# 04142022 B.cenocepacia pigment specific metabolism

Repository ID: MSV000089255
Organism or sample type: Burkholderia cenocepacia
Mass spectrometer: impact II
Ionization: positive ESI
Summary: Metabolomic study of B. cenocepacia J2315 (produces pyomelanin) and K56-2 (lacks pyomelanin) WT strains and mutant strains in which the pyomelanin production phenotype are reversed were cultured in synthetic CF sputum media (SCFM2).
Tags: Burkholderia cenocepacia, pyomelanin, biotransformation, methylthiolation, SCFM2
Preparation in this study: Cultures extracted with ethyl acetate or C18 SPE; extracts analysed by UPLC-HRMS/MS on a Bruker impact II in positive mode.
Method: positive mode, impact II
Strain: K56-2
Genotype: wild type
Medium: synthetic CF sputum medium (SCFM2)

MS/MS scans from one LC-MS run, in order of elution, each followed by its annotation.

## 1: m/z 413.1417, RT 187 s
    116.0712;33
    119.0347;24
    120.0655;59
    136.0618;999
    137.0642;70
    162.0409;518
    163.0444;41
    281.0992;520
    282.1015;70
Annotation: Level 2: N6-Threonylcarbamoyladenosine | C15H20N6O8 | [M+H]+ | C(=O)(Nc1ncnc2c1ncn2C1OC(CO)C(O)C1O)NC(C(=O)O)C(C)O. (Nucleosides, nucleotides, and analogues > Purine nucleosides).
Peaks:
  120.0655 C4H10NO3+ from *NC(C(=O)O)C(C)O
  136.0618 C5H6N5+ protonated adenine
  162.0409 C6H4N5O+
  281.0992 C10H13N6O4+ from *n1cnc2c(NC(=O)NC(C(=O)O)C(C)O)ncnc21

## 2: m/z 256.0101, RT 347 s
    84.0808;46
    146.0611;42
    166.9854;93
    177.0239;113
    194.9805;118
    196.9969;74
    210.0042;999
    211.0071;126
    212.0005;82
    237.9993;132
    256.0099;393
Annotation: C10H10NO3S2+; most likely C10H9NO3S2 as [M+H]+. No structure assigned.
Peaks:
  146.0611 C9H8NO+
  177.0239 C9H7NOS+•
  194.9805 C8H5NOS2+•
  210.0042 C9H8NOS2+
  237.9993 C10H8NO2S2+
  256.0099 precursor
Candidates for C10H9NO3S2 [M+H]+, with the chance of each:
  2-[(6-methoxy-1,3-benzothiazol-2-yl)sulfanyl]acetic acid, COc1ccc2nc(SCC(=O)O)sc2c1 0.46
  2-[(5-methoxy-1,3-benzothiazol-2-yl)sulfanyl]acetic acid, COc1ccc2sc(SCC(=O)O)nc2c1 0.10
  not listed 0.44

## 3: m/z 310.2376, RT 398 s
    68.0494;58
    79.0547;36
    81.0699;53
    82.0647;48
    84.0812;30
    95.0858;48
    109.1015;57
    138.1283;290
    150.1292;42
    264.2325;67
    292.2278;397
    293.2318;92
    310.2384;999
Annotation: The ion is C18H32NO3+.
Peaks:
  68.0494 C4H6N+
  79.0547 C6H7+
  81.0699 C6H9+
  82.0647 C5H8N+
  84.0812 C5H10N+
  95.0858 C7H11+
  109.1015 C8H13+
  138.1283 C9H16N+
  264.2325 C17H30NO+
  292.2278 C18H30NO2+
  310.2384 precursor

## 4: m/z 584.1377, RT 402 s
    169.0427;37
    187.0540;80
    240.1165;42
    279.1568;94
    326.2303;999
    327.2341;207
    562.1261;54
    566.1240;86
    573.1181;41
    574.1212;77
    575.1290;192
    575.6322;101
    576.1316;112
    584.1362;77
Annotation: Not annotated.

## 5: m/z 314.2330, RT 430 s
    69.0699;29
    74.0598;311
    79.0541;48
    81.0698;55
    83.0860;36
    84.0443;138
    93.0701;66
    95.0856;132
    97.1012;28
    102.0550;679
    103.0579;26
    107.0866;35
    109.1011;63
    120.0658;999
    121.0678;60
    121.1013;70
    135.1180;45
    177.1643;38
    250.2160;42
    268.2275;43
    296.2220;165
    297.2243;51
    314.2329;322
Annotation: The ion is C17H32NO4+. Class: Carboxylic acids and derivatives.
Peaks:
  74.0598 C3H8NO+
  79.0541 C6H7+
  81.0698 C6H9+
  84.0443 C4H6NO+
  93.0701 C7H9+
  95.0856 C7H11+
  102.0550 C4H8NO2+
  109.1011 C8H13+
  120.0658 C4H10NO3+
  121.1013 C9H13+
  250.2160 C16H28NO+
  268.2275 C16H30NO2+
  296.2220 C17H30NO3+
  314.2329 precursor

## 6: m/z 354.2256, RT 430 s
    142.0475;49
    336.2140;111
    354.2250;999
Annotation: The ion is C17H33NNaO5+.
Peaks:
  142.0475 C4H9NNaO3+
  336.2140 C17H31NNaO4+
  354.2250 precursor

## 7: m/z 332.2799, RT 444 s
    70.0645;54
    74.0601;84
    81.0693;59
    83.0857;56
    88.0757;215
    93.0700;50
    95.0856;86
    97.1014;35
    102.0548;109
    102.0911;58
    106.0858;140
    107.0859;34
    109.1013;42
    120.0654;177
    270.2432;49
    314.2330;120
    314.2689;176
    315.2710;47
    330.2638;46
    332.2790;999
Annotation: The ion is C18H38NO4+.
Peaks:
  70.0645 C4H8N+
  74.0601 C3H8NO+
  81.0693 C6H9+
  83.0857 C6H11+
  88.0757 C4H10NO+
  93.0700 C7H9+
  95.0856 C7H11+
  97.1014 C7H13+
  102.0548 C4H8NO2+
  102.0911 C5H12NO+
  106.0858 C4H12NO2+
  107.0859 C8H11+
  109.1013 C8H13+
  120.0654 C4H10NO3+
  270.2432 C16H32NO2+
  314.2689 C18H36NO3+
  332.2790 precursor
Candidates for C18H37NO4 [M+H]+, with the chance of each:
  O=C(O)CCCCCCCCCCCCCN(CCO)CCO (in silico) 0.17
  not listed 0.83

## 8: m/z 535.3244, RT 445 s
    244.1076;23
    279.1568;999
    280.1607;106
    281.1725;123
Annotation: The ion is C28H48NaO8+.
Peaks:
  279.1568 C14H24NaO4+
  281.1725 C14H26NaO4+
